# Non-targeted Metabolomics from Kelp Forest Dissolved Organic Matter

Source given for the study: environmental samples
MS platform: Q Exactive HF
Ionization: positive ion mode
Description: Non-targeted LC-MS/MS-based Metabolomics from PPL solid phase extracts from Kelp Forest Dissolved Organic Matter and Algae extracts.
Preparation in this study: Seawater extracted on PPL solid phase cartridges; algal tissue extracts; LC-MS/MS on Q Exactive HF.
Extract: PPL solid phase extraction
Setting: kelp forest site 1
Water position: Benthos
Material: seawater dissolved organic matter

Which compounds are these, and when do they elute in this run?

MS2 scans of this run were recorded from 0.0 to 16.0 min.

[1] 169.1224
strong (>30%): 67.0548 [C5H7+] 81.0704 [C6H9+ loss of C4H8O2]
medium (5-30%): 55.0549 [C4H7+] 71.0497 [C4H7O+ loss of C6H10O] 79.0548 [C6H7+ loss of C4H10O2] 85.0653 [C5H9O+ loss of C5H8O] 91.0547 [C7H7+ loss of C3H10O2] 95.0859 [C7H11+ loss of C3H6O2] 105.0702 [C8H9+ loss of C2H8O2]
weak (<5%): 57.0705 59.0497 69.0705 83.0860 107.0858 109.0651 [C7H9O+ loss of C3H8O] 109.1015 [C8H13+ loss of C2H4O2] 123.1169 [C9H15+ loss of CH2O2] 133.1012 151.1116
[2] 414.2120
strong (>30%): 74.0970
medium (5-30%): 57.0705 [C4H9+] 79.0548 [C6H7+] 93.0703 [C7H9+] 121.1014 [C9H13+] 123.0810 [C8H11O+] 190.1227 [C12H16NO+]
weak (<5%): 67.0547 81.0704 87.0445 91.0544 105.0701 107.0856 109.0650 119.0855 133.1010 143.0848 145.1017 157.1016 159.1164 161.0963 162.1282 163.0755 177.0914 189.0907 273.1474 287.1270 315.1600 319.1157 319.1532 351.1423
[3] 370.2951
strong (>30%): 72.0814 [C4H10N+] 370.2950 [precursor]
medium (5-30%): 74.0970 81.0704 [C6H9+] 123.1170 [C9H15+]
weak (<5%): 95.0862 [C7H11+] 98.0968 [C6H12N+] 154.1588 [C10H20N+ from *C1CC(C)(C)N(C)C(C)(C)C1]
[4] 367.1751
strong (>30%): 59.0498 [C3H7O+]
medium (5-30%): 74.0970 93.0704 [C7H9+] 107.0858 [C8H11+] 109.0651 [C7H9O+] 117.0912 [C6H13O2+] 119.0860 [C9H11+] 135.0805 [C9H11O+] 143.0851 [C11H11+] 145.1014 [C11H13+] 147.0800 [C10H11O+] 157.1010 [C12H13+] 159.0809 [C11H11O+] 159.1166 [C12H15+] 161.0959 [C11H13O+] 163.0756 [C10H11O2+] 171.1169 [C13H15+] 173.0962 [C12H13O+] 175.0754 [C11H11O2+] 177.0903 187.1118 [C13H15O+] 189.0910 [C12H13O2+] 201.0913 [C13H13O2+] 201.1268 203.1066 [C13H15O2+] 215.1070 [C14H15O2+] 229.0857 229.1232 [C15H17O2+] 243.1014 243.1380 [C16H19O2+] 257.1174 [C16H17O3+] 261.1126 [C15H17O4+] 271.1328 [C17H19O3+ loss of C2H8O4] 275.1278 [C16H19O4+ loss of C3H8O3] 289.1406 303.1584
[5] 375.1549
strong (>30%): 226.0863 [C14H12NO2+] 241.0971 [C14H13N2O2+] 268.0970 [C16H14NO3+] 269.0919 [C15H13N2O3+] 301.1180 315.1334 375.1542 [precursor]
medium (5-30%): 92.0499 [C6H6N+] 110.0603 [C6H8NO+] 120.0447 [C7H6NO+] 152.0707 [C8H10NO2+] 166.0500 [C8H8NO3+] 198.0917 [C13H12NO+] 212.1073 [C14H14NO+] 213.1034 [C13H13N2O+] 224.0709 [C14H10NO2+] 227.0817 [C13H11N2O2+] 228.1033 [C14H14NO2+] 238.0862 [C15H12NO2+] 240.1024 [C15H14NO2+] 255.1126 [C15H15N2O2+] 257.0921 [C14H13N2O3+] 265.0968 266.0809 267.1132 [C16H15N2O2+] 270.1123 [C16H16NO3+] 273.1232 [C15H17N2O3+] 282.1127 [C17H16NO3+ loss of C2H7NO3] 283.1072 287.1379 293.0916 298.1072 311.1017 326.1016 343.1281 347.1597
[6] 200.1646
strong (>30%): 67.0549 [C5H7+] 81.0704 [C6H9+] 85.0653 [C5H9O+] 95.0860 [C7H11+] 147.1169 [C11H15+ loss of 2 H2O + NH3]
medium (5-30%): 55.0549 [C4H7+] 69.0706 [C5H9+] 71.0498 [C4H7O+] 83.0860 [C6H11+] 91.0545 [C7H7+] 97.0652 [C6H9O+] 99.0809 [C6H11O+] 105.0701 [C8H9+ loss of C3H13NO2] 119.0857 [C9H11+ loss of C2H11NO2] 121.1013 [C9H13+ loss of C2H9NO2] 123.1169 [C9H15+ loss of C2H7NO2] 128.9511 137.1326 [C10H17+ loss of CH5NO2] 146.9614 165.1275 [C11H17O+ loss of H2O + NH3] 183.1383 [C11H19O2+ loss of NH3]
weak (<5%): 55.9349 57.0704 74.0967 79.0548 [C6H7+] 83.0494 93.0704 [C7H9+] 97.1014 107.0857 127.0755 135.9453 158.9612 182.1541 [C11H20NO+ loss of H2O] 200.1641 [precursor]
[7] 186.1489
strong (>30%): 67.0549 [C5H7+] 81.0705 [C6H9+]
medium (5-30%): 55.0550 [C4H7+] 71.0498 [C4H7O+] 83.0861 [C6H11+] 85.0653 [C5H9O+] 91.0547 [C7H7+ loss of C3H13NO2] 109.1015 [C8H13+ loss of C2H7NO2] 123.1171 [C9H15+ loss of CH5NO2] 133.1013 [C10H13+ loss of 2 H2O + NH3] 151.1118 [C10H15O+ loss of H2O + NH3] 169.1224 [C10H17O2+ loss of NH3]
weak (<5%): 57.0706 59.0499 69.0705 79.0548 93.0704 95.0860 97.1016 105.0703 107.0860 [C8H11+ loss of C2H9NO2] 168.1384 186.1497 [precursor]
[8] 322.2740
strong (>30%): 69.0705 [C5H9+] 101.0601 [C5H9O2+] 118.0865 [C5H12NO2+] 184.1333 [C10H18NO2+] 254.2114 [C15H28NO2+ loss of C5H8]
medium (5-30%): 84.0814 [C5H10N+] 98.0605 [C5H8NO+] 116.0709 [C5H10NO2+] 130.0864 [C6H12NO2+] 166.1591 [C11H20N+] 186.1490 [C10H20NO2+] 198.1492 [C11H20NO2+] 252.1959 [C15H26NO2+ loss of C5H10] 322.2741 [precursor]
weak (<5%): 59.0499 84.0451 152.1069
[9] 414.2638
strong (>30%): 74.0970 [C4H12N+] 79.0548 [C6H7+] 93.0703 [C7H9+] 121.1014 [C9H13+] 190.1227 [C12H16NO+] 414.2635 [precursor]
medium (5-30%): 57.0706 [C4H9+] 67.0548 [C5H7+] 87.0445 [C4H7O2+] 91.0546 [C7H7+] 123.0806 [C8H11O+] 162.1277 [C11H16N+] 208.1335 [C12H18NO2+]
weak (<5%): 55.0548 95.0494 [C6H7O+] 95.0857 105.0449 105.0700 107.0854 119.0858 185.0959 333.1688 361.1646
[10] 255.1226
strong (>30%): 72.0814 139.0754 [C8H11O2+] 195.1013 [C11H15O3+ loss of C2H4O2]
medium (5-30%): 69.0339 [C4H5O+] 81.0704 [C6H9+] 83.0499 [C5H7O+] 93.0702 [C7H9+] 95.0858 [C7H11+] 97.0655 [C6H9O+] 105.0702 [C8H9+] 107.0858 [C8H11+] 109.0647 [C7H9O+] 111.0443 [C6H7O2+] 121.0650 [C8H9O+] 121.1013 [C9H13+] 123.0801 [C8H11O+] 123.1170 [C9H15+] 125.0234 [C6H5O3+] 135.0806 [C9H11O+] 149.0595 [C9H9O2+] 149.0962 [C10H13O+] 153.0542 [C8H9O3+] 153.0909 [C9H13O2+] 157.0857 [C8H13O3+ loss of C5H6O2] 163.0755 [C10H11O2+ loss of C3H8O3] 163.1118 [C11H15O+ loss of C2H4O4] 167.0702 [C9H11O3+ loss of C4H8O2] 177.0912 [C11H13O2+ loss of C2H6O3] 181.0854 209.1161 209.1366 213.0921 223.0964 [C12H15O4+ loss of CH4O] 227.1058
weak (<5%): 95.0494 [C6H7O+] 135.0435 [C8H7O2+]
[11] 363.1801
strong (>30%): 107.0856 [C8H11+] 109.0651 [C7H9O+] 119.0858 [C9H11+] 135.0806 [C9H11O+] 145.1012 [C11H13+] 157.1012 [C12H13+] 159.0813 [C11H11O+] 159.1163 161.0963 [C11H13O+] 169.1011 [C13H13+] 171.1163 [C13H15+] 173.0962 [C12H13O+] 183.1171 [C14H15+] 187.1117 [C13H15O+] 197.0965 [C14H13O+] 197.1325 [C15H17+] 199.1114 [C14H15O+] 201.0911 [C13H13O2+] 211.1118 [C15H15O+] 215.1062 225.0921 225.1278 [C16H17O+] 229.1227 [C15H17O2+] 239.1058 243.1023 [C15H15O3+] 243.1365 257.1166 257.1497 271.1323 285.1113 285.1482 299.1638 303.1617 317.1748 [C19H25O4+ loss of CH2O2] 345.1715 [C20H25O5+ loss of H2O] 363.1808 [precursor]
[12] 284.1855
strong (>30%): 98.0969 [C6H12N+] 115.0393 [C5H7O3+] 133.1014 [C10H13+] 140.1071 [C8H14NO+]
medium (5-30%): 55.0186 [C3H3O+] 60.0452 [C2H6NO+] 81.0703 [C6H9+] 87.0446 [C4H7O2+] 99.0444 [C5H7O2+] 107.0860 [C8H11+] 111.0806 [C7H11O+] 121.1016 [C9H13+] 139.0753 [C8H11O2+] 147.1169 [C11H15+] 151.1119 [C10H15O+] 165.1276 [C11H17O+] 175.1117 [C12H15O+] 192.1384 [C12H18NO+ loss of C3H8O3] 193.1227 [C12H17O2+ loss of C3H9NO2] 210.1493 [C12H20NO2+ loss of C3H6O2] 218.0168 224.1291 [C12H18NO3+ loss of C3H8O] 252.1236 252.1595 [C14H22NO3+ loss of CH4O]
weak (<5%): 69.0705 [C5H9+] 74.0971 109.1015 119.0860 [C9H11+] 123.0803 125.0963 [C8H13O+] 150.0908 157.1019 170.1539 [C10H20NO+] 207.1372 218.0415 234.1482
[13] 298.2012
strong (>30%): 81.0704 [C6H9+]
medium (5-30%): 69.0706 74.0969 79.0548 [C6H7+] 84.0450 [C4H6NO+] 95.0860 [C7H11+] 116.0707 [C5H10NO2+] 130.0499 [C5H8NO3+] 137.1325 [C10H17+] 162.0764 [C6H12NO4+] 217.9122 266.1380
weak (<5%): 67.0547 73.0655 93.0707 [C7H9+] 109.0650 109.1018 [C8H13+] 111.0445 119.0862 121.0650 121.1017 131.0859 144.0660 [C6H10NO3+] 145.0491 150.0645 150.0997 151.0753 160.0845 162.0634 174.1006 178.0955 203.1064 206.0873 219.1028 220.1024 230.1231
[14] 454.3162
strong (>30%): 74.0970 [C4H12N+] 454.3154 [precursor]
medium (5-30%): 56.0502 [C3H6N+] 57.0707 [C4H9+] 69.0705 [C5H9+] 83.0861 [C6H11+] 95.0861 [C7H11+] 102.0554 [C4H8NO2+] 105.0702 [C8H9+] 107.0860 [C8H11+] 110.0965 [C7H12N+] 111.0808 [C7H11O+] 119.0857 [C9H11+] 124.1122 [C8H14N+] 133.1014 [C10H13+] 138.0911 [C8H12NO+] 139.0756 [C8H11O2+] 156.1020 [C8H14NO2+] 161.1325 [C12H17+] 210.1854 [C13H24NO+] 217.8852 266.2124 [C16H28NO2+] 362.2688 380.2801 [C22H38NO4+ loss of C3H6O2] 418.2936 436.3054
weak (<5%): 81.0703 [C6H9+] 84.0812 93.0703 [C7H9+] 112.0760 [C6H10NO+] 121.1014 [C9H13+] 147.1169 [C11H15+] 192.1748 [C13H22N+] 238.1798 294.2074 [C17H28NO3+] 312.2166

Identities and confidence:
1 (169.1224): The ion is C10H17O2+. Retention time: 6.0 min.
2 (414.2120): The ion is C20H32NO8+. Retention time: 5.6 min.
3 (370.2951): [M+H]+ of Methyl 1,2,2,6,6-pentamethyl-4-piperidinyl sebacate (C21H39NO4); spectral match. COC(=O)CCCCCCCCC(=O)OC1CC(C)(C)N(C)C(C)(C)C1. Retention time: 6.0 min.
4 (367.1751): Likely formula C19H26O7 ([M+H]+, ion C19H27O7+). Retention time: 5.4 min.
5 (375.1549): Likely formula C19H22N2O6 ([M+H]+, ion C19H23N2O6+). Retention time: 5.6 min.
6 (200.1646): The ion is C11H22NO2+. Retention time: 5.6 min.
7 (186.1489): The ion is C10H20NO2+. Retention time: 6.0 min.
8 (322.2740): Likely formula C20H35NO2 ([M+H]+, ion C20H36NO2+). Retention time: 6.1 min.
9 (414.2638): Best ion formula, uncertain: C25H36NO4+. Retention time: 5.6 min.
10 (255.1226): Likely formula C13H18O5 ([M+H]+, ion C13H19O5+). Retention time: 5.3 min.
11 (363.1801): Likely formula C20H26O6 ([M+H]+, ion C20H27O6+). Retention time: 5.8 min.
12 (284.1855): The ion is C15H26NO4+. Retention time: 5.7 min.
13 (298.2012): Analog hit: N-geranyl-L-glutamic acid | CC(C)=CCCC(C)=CC[NH2+]C(CCC(=O)O)C(=O)O | [M]+ | delta +14.0157 | +CH2. That gives C16H28NO4+. The link is tentative. Retention time: 5.4 min.
14 (454.3162): The ion is C25H44NO6+. Retention time: 6.0 min.
